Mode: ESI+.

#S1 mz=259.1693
81.0703; 216 [C6H9+ loss of C11H14O2] | 93.0702; 146 [C7H9+ loss of C10H14O2] | 95.0859; 378 [C7H11+ loss of C10H12O2] | 105.0704; 132 [C8H9+ loss of C9H14O2] | 107.0857; 140 [C8H11+ loss of C9H12O2] | 109.1013; 193 [C8H13+ loss of C9H10O2] | 119.0855; 141 [C9H11+ loss of C8H12O2] | 133.0649; 999 [C9H9O+ loss of C8H14O] | 147.0805; 672 [C10H11O+ loss of C7H12O] | 159.0800; 404 [C11H11O+ loss of C6H12O] | 161.0958; 251 [C11H13O+ loss of C6H10O] | 171.0801; 185 [C12H11O+ loss of C5H12O] | 171.1168; 136 [C13H15+ loss of C4H8O2] | 173.0957; 139 [C12H13O+ loss of C5H10O] | 185.0960; 278 [C13H13O+ loss of C4H10O] | 211.1078; 178 | 241.1577; 219 | 259.1699; 295 [precursor]
Which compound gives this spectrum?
The ion is C17H23O2+. Confidence 1.00. It comes off at 318 s.

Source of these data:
Source given for the study: environmental samples
Acquired on: Q Exactive HF
Preparation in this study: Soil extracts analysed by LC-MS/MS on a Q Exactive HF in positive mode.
Sample metadata: setting: forest; method: positive mode LC-MS/MS, Q Exactive HF; material: forest soil
Data set: Tuebingen Forest Soil Meta-Metabolome
Tags: Soil, Meta-Metabolome
